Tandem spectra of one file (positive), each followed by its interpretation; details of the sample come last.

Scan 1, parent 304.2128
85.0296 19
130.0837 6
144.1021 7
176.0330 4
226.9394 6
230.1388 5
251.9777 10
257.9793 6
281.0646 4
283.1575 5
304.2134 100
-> Level 3: CAR 8:0;O | C15H29NO5 | [M+H]+. The places of the oxygens and of any double bond are not determined. It comes off at 157 s.
Peak assignments: m/z 85.0296 C4H5O2+; m/z 144.1021 C7H14NO2+ loss of C8H16O3; m/z 230.1388 C11H20NO4+ loss of C4H10O; m/z 304.2134 C15H30NO5+ (precursor)

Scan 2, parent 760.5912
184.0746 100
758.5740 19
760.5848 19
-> Lipid PC 34:1 (C42H82NO8P, [M+H]+); chains and positions are not fixed. Confidence 0.92. It comes off at 279 s.

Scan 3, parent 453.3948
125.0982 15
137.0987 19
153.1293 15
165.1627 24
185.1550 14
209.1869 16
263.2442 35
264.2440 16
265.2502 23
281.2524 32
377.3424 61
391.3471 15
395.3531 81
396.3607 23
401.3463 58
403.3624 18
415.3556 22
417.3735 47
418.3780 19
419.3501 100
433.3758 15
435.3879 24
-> Tentative composition C28H53O4+. Confidence 0.61. It comes off at 318 s.
Peak assignments: m/z 153.1293 C10H17O+; m/z 165.1627 C12H21+; m/z 185.1550 C11H21O2+; m/z 265.2502 C18H33O+ loss of C10H20O3; m/z 377.3424 C25H45O2+ loss of C3H8O2; m/z 395.3531 C25H47O3+ loss of C3H6O; m/z 401.3463 C27H45O2+ loss of CH8O2; m/z 417.3735 C28H49O2+ loss of 2 H2O; m/z 419.3501 C27H47O3+ loss of CH6O; m/z 435.3879 C28H51O3+ loss of H2O

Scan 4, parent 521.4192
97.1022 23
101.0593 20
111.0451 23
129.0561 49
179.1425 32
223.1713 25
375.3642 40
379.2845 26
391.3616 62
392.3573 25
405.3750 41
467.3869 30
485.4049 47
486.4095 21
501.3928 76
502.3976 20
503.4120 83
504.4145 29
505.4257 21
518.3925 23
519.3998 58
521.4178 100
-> Tentative composition C32H57O5+. Confidence 0.72. It comes off at 322 s.
Peak assignments: m/z 97.1022 C7H13+; m/z 101.0593 C5H9O2+; m/z 111.0451 C6H7O2+; m/z 129.0561 C6H9O3+; m/z 179.1425 C12H19O+; m/z 223.1713 C14H23O2+; m/z 375.3642 C26H47O+ loss of C6H10O4; m/z 379.2845 C23H39O4+ loss of C9H18O; m/z 391.3616 C26H47O2+ loss of C6H10O3; m/z 405.3750 C27H49O2+ loss of C5H8O3; m/z 467.3869 C32H51O2+ loss of 3 H2O; m/z 503.4120 C32H55O4+ loss of H2O; m/z 521.4178 C32H57O5+ (precursor)

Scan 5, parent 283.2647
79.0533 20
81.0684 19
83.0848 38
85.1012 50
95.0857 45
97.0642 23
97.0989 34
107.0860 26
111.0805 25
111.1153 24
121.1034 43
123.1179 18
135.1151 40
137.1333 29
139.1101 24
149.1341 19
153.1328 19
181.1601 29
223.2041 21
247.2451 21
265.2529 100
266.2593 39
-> [M+H]+ of C18H34O2. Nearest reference: FA 18:1; the fit is partial. Double-bond position and branching are not determined. (fatty acid). It comes off at 328 s.
Peak assignments: m/z 95.0857 C7H11+ loss of C11H24O2; m/z 97.0642 C6H9O+ loss of C12H26O; m/z 107.0860 C8H11+ loss of C10H24O2; m/z 111.0805 C7H11O+ loss of C11H24O; m/z 111.1153 C8H15+ loss of C10H20O2; m/z 123.1179 C9H15+ loss of C9H20O2; m/z 135.1151 C10H15+ loss of C8H20O2; m/z 137.1333 C10H17+ loss of C8H18O2; m/z 139.1101 C9H15O+ loss of C9H20O; m/z 149.1341 C11H17+ loss of C7H18O2; m/z 181.1601 C12H21O+ loss of C6H14O; m/z 223.2041 C15H27O+ loss of C3H8O; m/z 265.2529 C18H33O+ loss of H2O

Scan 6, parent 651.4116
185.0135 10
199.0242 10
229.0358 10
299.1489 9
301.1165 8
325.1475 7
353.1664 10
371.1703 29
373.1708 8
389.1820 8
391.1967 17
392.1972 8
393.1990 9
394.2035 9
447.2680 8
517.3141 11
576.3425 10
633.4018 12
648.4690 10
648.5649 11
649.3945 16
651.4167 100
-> Formula C43H52F2N2O ([M+H]+), rings plus double bonds: 18. No structure assigned. It comes off at 344 s.
Peak assignments: m/z 389.1820 C25H23F2N2+; m/z 391.1967 C25H25F2N2+; m/z 447.2680 C33H35O+; m/z 576.3425 C40H44F2N+ loss of C3H9NO; m/z 633.4018 C43H51F2N2+ loss of H2O; m/z 651.4167 C43H53F2N2O+ (precursor)

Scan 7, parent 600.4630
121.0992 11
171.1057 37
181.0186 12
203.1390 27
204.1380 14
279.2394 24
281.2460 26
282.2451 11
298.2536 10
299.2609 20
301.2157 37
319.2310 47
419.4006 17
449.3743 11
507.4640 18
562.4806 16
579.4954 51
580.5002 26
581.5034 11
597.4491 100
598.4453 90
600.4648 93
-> No confident match or formula. It comes off at 362 s.

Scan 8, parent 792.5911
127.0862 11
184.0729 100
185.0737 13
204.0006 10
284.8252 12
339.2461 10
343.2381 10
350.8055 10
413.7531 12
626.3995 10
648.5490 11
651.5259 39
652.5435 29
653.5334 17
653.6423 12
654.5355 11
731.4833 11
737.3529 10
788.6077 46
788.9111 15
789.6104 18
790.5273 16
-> ether phosphatidylcholine; PC O-38:6; C46H82NO7P; [M+H]+. Only the total of carbons and double bonds is known. It comes off at 379 s.
Peak assignments: m/z 184.0729 C5H15NO4P+

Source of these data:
Source: Homo sapiens
Instrument: maXis
Preparation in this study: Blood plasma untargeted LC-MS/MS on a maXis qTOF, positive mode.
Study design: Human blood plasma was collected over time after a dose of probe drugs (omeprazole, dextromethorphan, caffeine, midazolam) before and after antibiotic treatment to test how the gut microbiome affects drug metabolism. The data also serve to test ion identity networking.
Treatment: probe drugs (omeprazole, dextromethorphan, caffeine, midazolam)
Method: LC-MS/MS positive mode maXis
Material: blood plasma
Time: 480 min after dosing
Clinical group: after antibiotics
Dataset: INN - Drug Metabolism Blood
MassIVE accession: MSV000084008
